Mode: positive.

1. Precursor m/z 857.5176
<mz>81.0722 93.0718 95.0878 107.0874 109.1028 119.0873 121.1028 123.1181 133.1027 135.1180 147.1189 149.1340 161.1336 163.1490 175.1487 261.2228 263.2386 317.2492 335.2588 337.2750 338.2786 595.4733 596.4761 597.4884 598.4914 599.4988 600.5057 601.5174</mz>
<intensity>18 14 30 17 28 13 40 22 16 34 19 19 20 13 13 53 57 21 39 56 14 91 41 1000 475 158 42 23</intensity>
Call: Likely formula C45H77O13P ([M+H]+, ion C45H78O13P+). Class: Glycerophospholipids. (p = 0.98). Eluted at 9.2 min.
Assigned peaks: m/z 597.4884 C32H70O7P+ | m/z 337.2750 C21H37O3+ | m/z 263.2386 C18H31O+ | m/z 261.2228 C18H29O+

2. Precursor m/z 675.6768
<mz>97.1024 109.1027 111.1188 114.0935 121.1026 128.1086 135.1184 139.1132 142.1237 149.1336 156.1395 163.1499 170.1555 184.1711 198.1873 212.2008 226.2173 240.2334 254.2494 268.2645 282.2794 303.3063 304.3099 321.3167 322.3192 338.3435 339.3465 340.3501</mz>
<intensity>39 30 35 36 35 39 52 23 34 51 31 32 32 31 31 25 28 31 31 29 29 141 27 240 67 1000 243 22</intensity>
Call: Composition C44H87N2O2+; not identified further. Class: Fatty Acyls. (p = 0.99). Eluted at 9.7 min.
Assigned peaks: m/z 338.3435 C22H44NO+ | m/z 321.3167 C22H41O+ | m/z 303.3063 C22H39+ | m/z 149.1336 C11H17+ | m/z 135.1184 C10H15+

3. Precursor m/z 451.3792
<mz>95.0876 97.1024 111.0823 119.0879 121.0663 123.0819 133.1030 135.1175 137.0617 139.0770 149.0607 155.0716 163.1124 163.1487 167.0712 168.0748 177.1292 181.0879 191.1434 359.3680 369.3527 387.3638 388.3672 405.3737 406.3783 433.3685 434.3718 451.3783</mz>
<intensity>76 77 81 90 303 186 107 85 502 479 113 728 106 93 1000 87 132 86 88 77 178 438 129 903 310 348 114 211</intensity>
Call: Ion formula probably C28H51O4+. (p = 0.88). Eluted at 9.8 min.
Assigned peaks: m/z 451.3783 C28H51O4+ (precursor) | m/z 433.3685 C28H49O3+ loss of H2O | m/z 405.3737 C27H49O2+ loss of CH2O2 | m/z 387.3638 C27H47O+ loss of CH2O2 + H2O | m/z 369.3527 C27H45+ loss of CH6O4 | m/z 359.3680 C26H47+ loss of C2H4O4 | m/z 191.1434 C13H19O+ | m/z 181.0879 C10H13O3+ | m/z 177.1292 C12H17O+ | m/z 167.0712 C9H11O3+ | m/z 163.1487 C12H19+ | m/z 163.1124 C11H15O+ | m/z 155.0716 C8H11O3+ | m/z 149.0607 C9H9O2+ | m/z 139.0770 C8H11O2+ | m/z 137.0617 C8H9O2+ | m/z 135.1175 C10H15+ | m/z 133.1030 C10H13+ | m/z 123.0819 C8H11O+ | m/z 121.0663 C8H9O+ | m/z 111.0823 C7H11O+ | m/z 97.1024 C7H13+

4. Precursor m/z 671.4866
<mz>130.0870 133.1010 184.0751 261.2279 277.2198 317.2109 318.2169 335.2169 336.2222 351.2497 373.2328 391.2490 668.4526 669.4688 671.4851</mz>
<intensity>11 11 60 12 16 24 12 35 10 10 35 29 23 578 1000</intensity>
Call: No annotation. Eluted at 9.8 min.

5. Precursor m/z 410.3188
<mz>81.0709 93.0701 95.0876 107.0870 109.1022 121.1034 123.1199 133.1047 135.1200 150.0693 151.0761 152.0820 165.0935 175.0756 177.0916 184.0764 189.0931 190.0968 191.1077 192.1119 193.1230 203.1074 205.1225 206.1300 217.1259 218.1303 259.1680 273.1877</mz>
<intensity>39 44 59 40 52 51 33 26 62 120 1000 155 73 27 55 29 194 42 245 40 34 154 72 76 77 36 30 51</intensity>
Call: Not annotated. Eluted at 9.9 min.

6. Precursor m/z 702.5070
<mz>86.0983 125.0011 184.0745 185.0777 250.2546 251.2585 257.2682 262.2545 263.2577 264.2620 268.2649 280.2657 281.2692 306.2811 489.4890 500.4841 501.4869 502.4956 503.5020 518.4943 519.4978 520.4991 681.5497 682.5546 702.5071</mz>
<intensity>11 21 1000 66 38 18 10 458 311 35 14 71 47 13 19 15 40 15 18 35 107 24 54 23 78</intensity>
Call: Lipid: PC 30:2 (C38H72NO8P, [M+H]+). Eluted at 10.2 min.
Assigned peaks: m/z 702.5071 C38H73NO8P+ (precursor) | m/z 280.2657 C18H34NO+ | m/z 262.2545 C18H32N+ | m/z 184.0745 C5H15NO4P+

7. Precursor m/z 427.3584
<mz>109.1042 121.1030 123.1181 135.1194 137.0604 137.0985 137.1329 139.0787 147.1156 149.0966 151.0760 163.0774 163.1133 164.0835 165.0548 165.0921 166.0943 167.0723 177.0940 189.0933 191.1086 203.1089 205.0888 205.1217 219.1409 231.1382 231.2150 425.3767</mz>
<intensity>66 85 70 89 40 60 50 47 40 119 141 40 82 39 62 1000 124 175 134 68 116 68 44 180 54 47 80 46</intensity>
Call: Composition C29H47O2+; not identified further. Class: Prenol lipids. (p = 0.96). Eluted at 10.3 min.
Ranked candidates for C29H46O2 [M+H]+: CC(C)=CCCC(C)=CCCC(C)CCCC1(C)CCc2c(C)c(O)c(C)c(C)c2O1: 0.49 | CCCCCC=CCC=CCCCCCCCC1(C)CCc2cc(O)c(C)c(C)c2O1: 0.05 | C=CC(C(C)CCC=C(C)CCCC(C)C)C1(C)CCc2c(C)c(O)c(C)c(C)c2O1: 0.03 | none of these: 0.43
Assigned peaks: m/z 219.1409 C14H19O2+ | m/z 203.1089 C13H15O2+ | m/z 191.1086 C12H15O2+ | m/z 189.0933 C12H13O2+ | m/z 165.0921 C10H13O2+ | m/z 163.1133 C11H15O+ | m/z 151.0760 C9H11O2+ | m/z 149.0966 C10H13O+ | m/z 137.1329 C10H17+ | m/z 137.0604 C8H9O2+ | m/z 123.1181 C9H15+ | m/z 121.1030 C9H13+

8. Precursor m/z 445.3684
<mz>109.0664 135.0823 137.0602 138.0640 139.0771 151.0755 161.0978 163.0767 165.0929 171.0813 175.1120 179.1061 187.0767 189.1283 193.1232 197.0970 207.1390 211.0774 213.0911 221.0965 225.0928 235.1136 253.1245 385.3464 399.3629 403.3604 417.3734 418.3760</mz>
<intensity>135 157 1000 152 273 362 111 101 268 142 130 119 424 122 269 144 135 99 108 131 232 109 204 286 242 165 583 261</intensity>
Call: Ion formula probably C29H49O3+. (p = 0.55). Eluted at 10.4 min.
Assigned peaks: m/z 417.3734 C28H49O2+ loss of CO | m/z 403.3604 C27H47O2+ loss of C2H2O | m/z 399.3629 C28H47O+ loss of CH2O2 | m/z 207.1390 C13H19O2+ | m/z 197.0970 C14H13O+ | m/z 193.1232 C12H17O2+ | m/z 189.1283 C13H17O+ | m/z 187.0767 C12H11O2+ | m/z 171.0813 C12H11O+ | m/z 165.0929 C10H13O2+ | m/z 163.0767 C10H11O2+ | m/z 161.0978 C11H13O+ | m/z 139.0771 C8H11O2+ | m/z 137.0602 C8H9O2+ | m/z 135.0823 C9H11O+ | m/z 109.0664 C7H9O+

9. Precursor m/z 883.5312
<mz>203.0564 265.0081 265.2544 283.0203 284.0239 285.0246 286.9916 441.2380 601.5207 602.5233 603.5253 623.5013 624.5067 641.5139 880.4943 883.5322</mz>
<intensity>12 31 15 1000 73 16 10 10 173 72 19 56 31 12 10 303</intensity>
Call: Likely formula C45H81O13P ([M+Na]+, ion C45H81NaO13P+). Class: Glycerophospholipids. (p = 0.94). Eluted at 10.5 min.
Assigned peaks: m/z 883.5322 C45H81NaO13P+ (precursor) | m/z 283.0203 C6H13NaO9P+

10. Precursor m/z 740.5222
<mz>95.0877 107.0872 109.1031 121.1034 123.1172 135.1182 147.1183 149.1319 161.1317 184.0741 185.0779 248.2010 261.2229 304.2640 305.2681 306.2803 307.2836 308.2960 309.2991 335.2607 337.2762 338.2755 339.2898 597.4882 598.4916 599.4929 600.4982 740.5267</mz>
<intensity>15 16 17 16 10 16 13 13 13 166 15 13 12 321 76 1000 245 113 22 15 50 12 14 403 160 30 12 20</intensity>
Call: LNAPE 18:2/N-18:2, CCCCCC=CCC=CCCCCCCCC(=O)NCCOP(=O)(O)OCC(O)COC(=O)CCCCCCCC=CCC=CCCCCC or a close isomer (C41H74NO8P, [M+H]+). Class: Glycerophospholipids. (p = 0.90). Eluted at 10.5 min.
Ranked candidates for C41H74NO8P [M+H]+: LNAPE 18:2/N-18:2, CCCCCC=CCC=CCCCCCCCC(=O)NCCOP(=O)(O)OCC(O)COC(=O)CCCCCCCC=CCC=CCCCCC: 0.36 | none of these: 0.64
Assigned peaks: m/z 740.5267 C41H75NO8P+ (precursor) | m/z 597.4882 C32H70O7P+ | m/z 337.2762 C21H37O3+ | m/z 308.2960 C20H38NO+ | m/z 306.2803 C20H36NO+ | m/z 184.0741 C5H15NO4P+

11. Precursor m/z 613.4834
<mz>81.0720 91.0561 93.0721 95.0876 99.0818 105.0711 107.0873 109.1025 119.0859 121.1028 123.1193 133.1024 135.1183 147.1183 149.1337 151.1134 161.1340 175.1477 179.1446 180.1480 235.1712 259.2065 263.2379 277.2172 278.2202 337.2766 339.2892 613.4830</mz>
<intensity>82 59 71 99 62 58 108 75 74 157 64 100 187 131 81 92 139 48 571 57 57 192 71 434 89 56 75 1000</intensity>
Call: Precursor ion composition C33H60F3N6O+; no structure assigned. Eluted at 10.5 min.
Assigned peaks: m/z 613.4830 C33H60F3N6O+ (precursor) | m/z 235.1712 C13H21N3O+• | m/z 179.1446 C12H19O+ | m/z 151.1134 C10H15O+ | m/z 149.1337 C11H17+ | m/z 119.0859 C9H11+ | m/z 109.1025 C8H13+ | m/z 99.0818 C6H11O+ | m/z 93.0721 C4H10FO+ | m/z 91.0561 C4H8FO+

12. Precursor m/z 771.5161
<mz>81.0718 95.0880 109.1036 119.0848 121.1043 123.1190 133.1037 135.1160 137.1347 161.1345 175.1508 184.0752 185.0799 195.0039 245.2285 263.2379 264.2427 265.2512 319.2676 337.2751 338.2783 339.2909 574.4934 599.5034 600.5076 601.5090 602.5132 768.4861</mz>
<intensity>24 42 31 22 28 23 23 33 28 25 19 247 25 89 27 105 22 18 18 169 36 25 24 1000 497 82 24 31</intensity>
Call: Likely formula C42H75O10P ([M+H]+, ion C42H76O10P+). Class: Glycerophospholipids. (p = 0.95). Eluted at 10.9 min.
Assigned peaks: m/z 337.2751 C21H37O3+ | m/z 263.2379 C18H31O+ | m/z 184.0752 C9H12O4+•

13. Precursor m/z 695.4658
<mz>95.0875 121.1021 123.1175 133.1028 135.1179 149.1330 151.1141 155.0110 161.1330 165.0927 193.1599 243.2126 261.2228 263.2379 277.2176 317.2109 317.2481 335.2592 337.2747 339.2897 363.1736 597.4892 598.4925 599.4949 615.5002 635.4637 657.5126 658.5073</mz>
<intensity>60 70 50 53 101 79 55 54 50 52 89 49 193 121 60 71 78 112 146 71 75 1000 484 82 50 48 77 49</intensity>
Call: Likely formula C39H67O8P ([M+H]+, ion C39H68O8P+). (p = 0.93). Eluted at 10.9 min.
Assigned peaks: m/z 615.5002 C39H67O5+ loss of HPO3 | m/z 597.4892 C39H65O4+ loss of H3PO4 | m/z 363.1736 C20H28O4P+ | m/z 337.2747 C21H37O3+ | m/z 335.2592 C21H35O3+ | m/z 317.2481 C21H33O2+ | m/z 277.2176 C18H29O2+ | m/z 263.2379 C18H31O+ | m/z 261.2228 C18H29O+ | m/z 243.2126 C18H27+ | m/z 193.1599 C13H21O+ | m/z 165.0927 C10H13O2+ | m/z 161.1330 C12H17+ | m/z 155.0110 C3H8O5P+ | m/z 149.1330 C11H17+ | m/z 135.1179 C10H15+ | m/z 133.1028 C10H13+ | m/z 123.1175 C9H15+ | m/z 121.1021 C9H13+

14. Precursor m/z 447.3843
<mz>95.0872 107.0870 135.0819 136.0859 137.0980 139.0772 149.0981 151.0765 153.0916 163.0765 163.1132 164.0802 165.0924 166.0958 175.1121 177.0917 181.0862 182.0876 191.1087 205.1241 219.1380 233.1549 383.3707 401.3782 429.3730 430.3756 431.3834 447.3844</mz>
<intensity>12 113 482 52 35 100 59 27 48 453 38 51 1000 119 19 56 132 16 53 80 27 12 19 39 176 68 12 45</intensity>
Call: Composition C29H51O3+; not identified further. Class: Prenol lipids. (p = 1.00). Eluted at 11.0 min.
Assigned peaks: m/z 447.3844 C29H51O3+ (precursor) | m/z 205.1241 C13H17O2+ | m/z 191.1087 C12H15O2+ | m/z 181.0862 C10H13O3+ | m/z 177.0917 C11H13O2+ | m/z 165.0924 C10H13O2+ | m/z 163.0765 C10H11O2+ | m/z 153.0916 C9H13O2+ | m/z 149.0981 C10H13O+ | m/z 139.0772 C8H11O2+ | m/z 135.0819 C9H11O+ | m/z 107.0870 C8H11+

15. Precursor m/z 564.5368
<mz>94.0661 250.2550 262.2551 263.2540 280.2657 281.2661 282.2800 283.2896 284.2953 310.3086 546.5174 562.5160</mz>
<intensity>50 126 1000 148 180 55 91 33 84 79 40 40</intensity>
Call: Likely formula C36H69NO3 ([M+H]+, ion C36H70NO3+). (p = 0.93). Eluted at 11.7 min.
Assigned peaks: m/z 284.2953 C18H38NO+ | m/z 282.2800 C18H36NO+ | m/z 280.2657 C18H34NO+ | m/z 262.2551 C18H32N+ | m/z 250.2550 C17H32N+ | m/z 94.0661 C6H8N+

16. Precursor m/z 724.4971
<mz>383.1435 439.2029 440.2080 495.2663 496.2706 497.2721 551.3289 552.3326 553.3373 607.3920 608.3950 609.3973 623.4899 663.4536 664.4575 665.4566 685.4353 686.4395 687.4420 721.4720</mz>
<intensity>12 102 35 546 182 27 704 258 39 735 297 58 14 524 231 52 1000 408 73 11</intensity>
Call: Not annotated. Eluted at 11.8 min.

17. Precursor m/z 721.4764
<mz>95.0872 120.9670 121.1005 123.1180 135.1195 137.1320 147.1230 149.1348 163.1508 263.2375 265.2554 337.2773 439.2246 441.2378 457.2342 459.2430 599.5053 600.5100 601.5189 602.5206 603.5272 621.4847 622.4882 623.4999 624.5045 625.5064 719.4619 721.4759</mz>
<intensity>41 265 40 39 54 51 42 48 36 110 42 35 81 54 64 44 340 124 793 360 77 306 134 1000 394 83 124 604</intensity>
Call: Unassigned. Eluted at 12.4 min.

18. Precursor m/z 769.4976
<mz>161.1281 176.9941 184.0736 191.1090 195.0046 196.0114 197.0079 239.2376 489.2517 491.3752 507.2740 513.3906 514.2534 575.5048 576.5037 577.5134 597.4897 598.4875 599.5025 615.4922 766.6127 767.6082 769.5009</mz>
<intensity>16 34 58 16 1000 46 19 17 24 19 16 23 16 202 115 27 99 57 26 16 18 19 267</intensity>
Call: Ion formula probably C40H75NaO10P+. Eluted at 12.9 min.
Assigned peaks: m/z 769.5009 C40H75NaO10P+ (precursor) | m/z 195.0046 C3H9NaO6P+

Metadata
Source given for the study: food metagenome
MS platform: maXis
Extract: ethanol
Material: food and beverage
Method: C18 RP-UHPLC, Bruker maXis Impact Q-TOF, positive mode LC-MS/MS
Dataset: Global Foodomics dataset 3500
Accession: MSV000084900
